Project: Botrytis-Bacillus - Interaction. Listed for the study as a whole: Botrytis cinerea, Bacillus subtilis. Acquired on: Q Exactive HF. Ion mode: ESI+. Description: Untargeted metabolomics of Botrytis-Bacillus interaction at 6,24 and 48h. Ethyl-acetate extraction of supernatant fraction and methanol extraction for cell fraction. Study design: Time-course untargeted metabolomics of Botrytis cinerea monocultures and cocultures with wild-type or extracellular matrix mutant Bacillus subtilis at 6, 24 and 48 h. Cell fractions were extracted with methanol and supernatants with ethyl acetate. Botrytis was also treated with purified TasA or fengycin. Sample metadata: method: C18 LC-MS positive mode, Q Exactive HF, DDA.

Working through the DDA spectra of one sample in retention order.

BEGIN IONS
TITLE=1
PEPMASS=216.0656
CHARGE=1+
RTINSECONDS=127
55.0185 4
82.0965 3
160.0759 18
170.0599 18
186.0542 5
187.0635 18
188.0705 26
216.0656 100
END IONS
Ion C12H10NO3+, likely [M+H]+ of C12H9NO3; structure open. (p = 0.91).
Peaks:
- 55.0185 C3H3O+
- 160.0759 C10H10NO+
- 170.0599 C11H8NO+
- 187.0635 C11H9NO2+•
- 188.0705 C11H10NO2+
- 216.0656 C12H10NO3+ (precursor)

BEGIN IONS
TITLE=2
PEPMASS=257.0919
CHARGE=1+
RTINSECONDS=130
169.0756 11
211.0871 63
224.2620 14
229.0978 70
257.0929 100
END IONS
Ion C14H13N2O3+, likely [M+H]+ of C14H12N2O3; structure open. (p = 0.98).
Peaks:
- 169.0756 C11H9N2+
- 211.0871 C13H11N2O+
- 229.0978 C13H13N2O2+
- 257.0929 C14H13N2O3+ (precursor)

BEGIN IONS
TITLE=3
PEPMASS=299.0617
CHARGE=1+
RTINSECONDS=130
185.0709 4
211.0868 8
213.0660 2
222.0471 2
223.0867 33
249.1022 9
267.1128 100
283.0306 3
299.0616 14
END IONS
Unassigned.

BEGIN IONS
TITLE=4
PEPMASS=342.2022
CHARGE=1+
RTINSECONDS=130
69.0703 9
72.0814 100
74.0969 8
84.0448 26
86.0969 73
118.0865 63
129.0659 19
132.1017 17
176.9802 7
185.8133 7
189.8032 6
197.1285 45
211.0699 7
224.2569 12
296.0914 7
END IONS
The ion is C16H28N3O5+. (p = 1.00).
Peaks:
- 69.0703 C5H9+
- 72.0814 C4H10N+
- 74.0969 C4H12N+
- 84.0448 C4H6NO+
- 86.0969 C5H12N+
- 118.0865 C5H12NO2+
- 129.0659 C5H9N2O2+
- 132.1017 C6H14NO2+
- 197.1285 C10H17N2O2+
Chance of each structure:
- 0.11 Glu-Ile-Val, CCC(C)C(NC(=O)C(N)CCC(=O)O)C(=O)NC(C(=O)O)C(C)C as [M+H-H2O]+
- 0.09 CCC(C)C(NC(=O)C1CCC(=O)N1)C(=O)NC(C(=O)O)C(C)C as [M+H]+ (in silico)
- 0.80 none of these

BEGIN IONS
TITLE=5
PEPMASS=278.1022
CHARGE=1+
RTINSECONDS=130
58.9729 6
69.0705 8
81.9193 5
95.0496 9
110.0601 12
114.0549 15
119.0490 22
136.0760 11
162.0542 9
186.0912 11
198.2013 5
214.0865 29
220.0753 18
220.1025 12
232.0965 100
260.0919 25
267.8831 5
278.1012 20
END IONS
The ion is C14H16NO5+. Likely class: Carboxylic acids and derivatives. (p = 1.00).
Peaks:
- 69.0705 C5H9+
- 95.0496 C6H7O+
- 110.0601 C6H8NO+
- 114.0549 C5H8NO2+
- 119.0490 C8H7O+
- 136.0760 C8H10NO+
- 186.0912 C12H12NO+
- 214.0865 C13H12NO2+
- 232.0965 C13H14NO3+
- 260.0919 C14H14NO4+
- 278.1012 C14H16NO5+ (precursor)
Chance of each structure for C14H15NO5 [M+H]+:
- 0.32 CC1CC(=O)N(C(Cc2ccc(O)cc2)C(=O)O)C1=O
- 0.06 O=C(O)C(Cc1ccc(O)cc1)N1C(=O)CCCC1=O
- 0.62 none of these

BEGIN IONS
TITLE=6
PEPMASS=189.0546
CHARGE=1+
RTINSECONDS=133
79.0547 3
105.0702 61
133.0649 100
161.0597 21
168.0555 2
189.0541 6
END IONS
The ion is C11H9O3+. (p = 1.00).
Peaks:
- 105.0702 C8H9+
- 133.0649 C9H9O+
- 161.0597 C10H9O2+
- 189.0541 C11H9O3+ (precursor)

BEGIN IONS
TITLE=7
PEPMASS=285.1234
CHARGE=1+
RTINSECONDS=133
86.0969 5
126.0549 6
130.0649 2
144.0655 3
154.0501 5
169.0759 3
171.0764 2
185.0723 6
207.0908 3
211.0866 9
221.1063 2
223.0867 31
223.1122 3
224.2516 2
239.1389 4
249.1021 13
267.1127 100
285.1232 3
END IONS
Ion C16H17N2O3+, likely [M+H]+ of C16H16N2O3; structure open. (p = 0.98).
Peaks:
- 126.0549 C6H8NO2+
- 154.0501 C7H8NO3+
- 185.0723 C11H9N2O+
- 211.0866 C13H11N2O+
- 223.0867 C14H11N2O+
- 249.1021 C16H13N2O+
- 267.1127 C16H15N2O2+
- 285.1232 C16H17N2O3+ (precursor)
Chance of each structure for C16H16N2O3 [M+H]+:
- 0.24 Fusarindole D, O=C(CCC(O)CO)c1nccc2c1[nH]c1ccccc12
- 0.06 Fusarindole E, O=C(c1nccc2c1[nH]c1ccccc12)C(O)CCCO
- 0.04 O=C(CCCC(O)O)c1nccc2c1[nH]c1ccccc12 (in silico)
- 0.04 O=C(CCCCO)c1nccc2c1[nH]c1ccc(O)cc12
- 0.62 none of these

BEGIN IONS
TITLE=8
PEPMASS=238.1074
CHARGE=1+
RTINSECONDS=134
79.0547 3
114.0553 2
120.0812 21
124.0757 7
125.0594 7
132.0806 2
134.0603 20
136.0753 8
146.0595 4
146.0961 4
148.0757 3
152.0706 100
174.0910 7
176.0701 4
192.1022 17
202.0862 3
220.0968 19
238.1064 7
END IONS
Ion C12H16NO4+, likely [M+H]+ of C12H15NO4; structure open. (p = 0.75).
Peaks:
- 120.0812 C8H10N+
- 124.0757 C7H10NO+
- 125.0594 C7H9O2+
- 134.0603 C8H8NO+
- 136.0753 C8H10NO+
- 146.0595 C9H8NO+
- 146.0961 C10H12N+
- 152.0706 C8H10NO2+
- 174.0910 C11H12NO+
- 192.1022 C11H14NO2+
- 220.0968 C12H14NO3+
- 238.1064 C12H16NO4+ (precursor)

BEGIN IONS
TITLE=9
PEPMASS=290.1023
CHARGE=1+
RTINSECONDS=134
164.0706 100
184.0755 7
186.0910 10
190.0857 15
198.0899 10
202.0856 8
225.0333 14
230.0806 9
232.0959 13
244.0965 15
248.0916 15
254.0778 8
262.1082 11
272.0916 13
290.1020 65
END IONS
The ion is C15H16NO5+. (p = 1.00).
Peaks:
- 164.0706 C9H10NO2+
- 184.0755 C12H10NO+
- 186.0910 C12H12NO+
- 190.0857 C11H12NO2+
- 244.0965 C14H14NO3+
- 248.0916 C13H14NO4+
- 262.1082 C14H16NO4+
- 272.0916 C15H14NO4+
- 290.1020 C15H16NO5+ (precursor)

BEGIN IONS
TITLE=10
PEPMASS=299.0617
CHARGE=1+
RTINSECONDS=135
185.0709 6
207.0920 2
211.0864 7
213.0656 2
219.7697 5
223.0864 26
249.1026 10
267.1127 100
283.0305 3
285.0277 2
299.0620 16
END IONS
No annotation.

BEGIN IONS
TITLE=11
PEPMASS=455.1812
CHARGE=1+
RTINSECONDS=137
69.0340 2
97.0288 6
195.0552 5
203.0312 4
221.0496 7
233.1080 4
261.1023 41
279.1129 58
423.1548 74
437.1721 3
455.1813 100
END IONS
Ion C24H27N2O7+; neutral C24H26N2O7, RDBE 13; structure open.
Peaks:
- 97.0288 C5H5O2+
- 195.0552 C12H7N2O+
- 203.0312 C6H7N2O6+
- 233.1080 C16H13N2+
- 261.1023 C17H13N2O+
- 279.1129 C17H15N2O2+
- 423.1548 C23H23N2O6+
- 437.1721 C24H25N2O6+
- 455.1813 C24H27N2O7+ (precursor)

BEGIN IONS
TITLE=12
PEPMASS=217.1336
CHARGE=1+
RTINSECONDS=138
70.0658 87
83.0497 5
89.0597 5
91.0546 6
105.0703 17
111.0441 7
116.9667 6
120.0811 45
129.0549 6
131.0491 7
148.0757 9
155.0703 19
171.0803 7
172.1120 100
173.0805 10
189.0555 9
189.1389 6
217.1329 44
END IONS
The ion is C13H17N2O+. (p = 0.98).
Peaks:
- 70.0658 C4H8N+
- 83.0497 C5H7O+
- 91.0546 C7H7+
- 105.0703 C8H9+
- 120.0811 C8H10N+
- 131.0491 C9H7O+
- 148.0757 C9H10NO+
- 171.0803 C12H11O+
- 172.1120 C12H14N+
- 189.1389 C12H17N2+
- 217.1329 C13H17N2O+ (precursor)

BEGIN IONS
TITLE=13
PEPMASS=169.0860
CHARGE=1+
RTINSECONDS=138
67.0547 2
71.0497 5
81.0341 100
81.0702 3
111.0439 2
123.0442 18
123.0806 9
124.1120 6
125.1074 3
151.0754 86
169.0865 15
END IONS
Ion C9H13O3+, likely [M+H]+ of C9H12O3; structure open. (p = 0.99).
Peaks:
- 71.0497 C4H7O+
- 81.0341 C5H5O+
- 123.0442 C7H7O2+
- 123.0806 C8H11O+
- 151.0754 C9H11O2+
- 169.0865 C9H13O3+ (precursor)
Chance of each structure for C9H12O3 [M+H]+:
- 0.34 Furfuryl butyrate, CCCC(=O)OCc1ccco1
- 0.66 none of these

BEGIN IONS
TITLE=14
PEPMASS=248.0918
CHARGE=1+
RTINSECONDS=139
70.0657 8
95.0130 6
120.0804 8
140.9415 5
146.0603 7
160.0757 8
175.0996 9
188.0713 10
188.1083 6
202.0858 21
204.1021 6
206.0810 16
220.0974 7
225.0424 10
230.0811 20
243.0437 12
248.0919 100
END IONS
The ion is C13H14NO4+. (p = 1.00).
Peaks:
- 70.0657 C4H8N+
- 95.0130 C5H3O2+
- 120.0804 C8H10N+
- 146.0603 C9H8NO+
- 160.0757 C10H10NO+
- 175.0996 C11H13NO+•
- 188.0713 C11H10NO2+
- 202.0858 C12H12NO2+
- 204.1021 C12H14NO2+
- 206.0810 C11H12NO3+
- 220.0974 C12H14NO3+
- 230.0811 C13H12NO3+
- 248.0919 C13H14NO4+ (precursor)

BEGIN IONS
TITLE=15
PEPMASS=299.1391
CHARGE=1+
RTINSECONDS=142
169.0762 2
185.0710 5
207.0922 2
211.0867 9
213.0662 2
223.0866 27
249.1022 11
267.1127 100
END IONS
Ion C17H19N2O3+, likely [M+H]+ of C17H18N2O3; structure open. Likely class: Harmala alkaloids. (p = 0.99).
Peaks:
- 185.0710 C11H9N2O+
- 211.0867 C13H11N2O+
- 223.0866 C14H11N2O+
- 249.1022 C16H13N2O+
- 267.1127 C16H15N2O2+

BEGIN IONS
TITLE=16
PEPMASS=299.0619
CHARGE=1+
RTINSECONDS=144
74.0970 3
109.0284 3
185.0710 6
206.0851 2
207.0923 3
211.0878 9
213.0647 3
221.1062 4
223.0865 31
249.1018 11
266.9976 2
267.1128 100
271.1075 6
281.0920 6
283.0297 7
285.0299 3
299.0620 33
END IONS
Unknown.

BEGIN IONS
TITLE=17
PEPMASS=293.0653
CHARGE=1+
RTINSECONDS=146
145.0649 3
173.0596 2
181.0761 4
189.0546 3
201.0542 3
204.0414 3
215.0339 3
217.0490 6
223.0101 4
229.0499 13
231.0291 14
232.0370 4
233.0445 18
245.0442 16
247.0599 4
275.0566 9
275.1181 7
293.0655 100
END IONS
Ion C14H13O7+, likely [M+H]+ of C14H12O7; structure open. (p = 0.93).
Peaks:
- 145.0649 C10H9O+
- 173.0596 C11H9O2+
- 189.0546 C11H9O3+
- 201.0542 C12H9O3+
- 204.0414 C11H8O4+•
- 215.0339 C12H7O4+
- 217.0490 C12H9O4+
- 229.0499 C13H9O4+
- 231.0291 C12H7O5+
- 232.0370 C12H8O5+•
- 233.0445 C12H9O5+
- 245.0442 C13H9O5+
- 247.0599 C13H11O5+
- 275.0566 C14H11O6+
- 293.0655 C14H13O7+ (precursor)

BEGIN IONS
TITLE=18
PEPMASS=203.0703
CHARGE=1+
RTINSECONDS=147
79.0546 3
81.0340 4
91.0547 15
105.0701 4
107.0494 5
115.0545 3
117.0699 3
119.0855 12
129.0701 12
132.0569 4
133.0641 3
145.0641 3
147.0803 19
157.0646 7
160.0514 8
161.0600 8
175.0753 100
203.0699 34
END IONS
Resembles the [M+H]+ spectrum of 4-Methylcoumarin (Cc1cc(=O)oc2ccccc12, m/z 161.0597); the precursor differs by +C2H2O. Formula C12H10O3, [M+H]+. Treat the relationship as a lead only.
Peaks:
- 79.0546 C6H7+
- 91.0547 C7H7+
- 105.0701 C8H9+
- 133.0641 C9H9O+
- 147.0803 C10H11O+
- 161.0600 C10H9O2+
- 175.0753 C11H11O2+
- 203.0699 C12H11O3+ (precursor)

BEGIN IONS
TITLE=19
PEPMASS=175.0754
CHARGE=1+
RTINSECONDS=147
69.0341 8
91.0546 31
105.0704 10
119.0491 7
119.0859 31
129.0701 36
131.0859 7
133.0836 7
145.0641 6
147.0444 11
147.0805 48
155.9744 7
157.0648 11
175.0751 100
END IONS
The ion is C11H11O2+. (p = 1.00) Possibly an in-source product of 18.
Peaks:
- 69.0341 C4H5O+
- 91.0546 C7H7+
- 105.0704 C8H9+
- 119.0491 C8H7O+
- 119.0859 C9H11+
- 129.0701 C10H9+
- 131.0859 C10H11+
- 145.0641 C10H9O+
- 147.0444 C9H7O2+
- 147.0805 C10H11O+
- 157.0648 C11H9O+
- 175.0751 C11H11O2+ (precursor)

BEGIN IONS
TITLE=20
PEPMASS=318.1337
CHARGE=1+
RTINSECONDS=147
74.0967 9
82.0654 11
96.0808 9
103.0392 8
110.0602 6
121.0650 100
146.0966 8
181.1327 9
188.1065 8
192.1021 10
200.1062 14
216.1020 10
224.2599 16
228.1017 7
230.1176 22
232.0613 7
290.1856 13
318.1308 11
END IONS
Ion C17H20NO5+, likely [M+H]+ of C17H19NO5; structure open. (p = 0.92).
Peaks:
- 74.0967 C4H12N+
- 82.0654 C5H8N+
- 96.0808 C6H10N+
- 103.0392 C4H7O3+
- 110.0602 C6H8NO+
- 121.0650 C8H9O+
- 146.0966 C10H12N+
- 188.1065 C12H14NO+
- 192.1021 C11H14NO2+
- 216.1020 C13H14NO2+
- 228.1017 C14H14NO2+
- 230.1176 C14H16NO2+
- 232.0613 C12H10NO4+
- 318.1308 C17H20NO5+ (precursor)
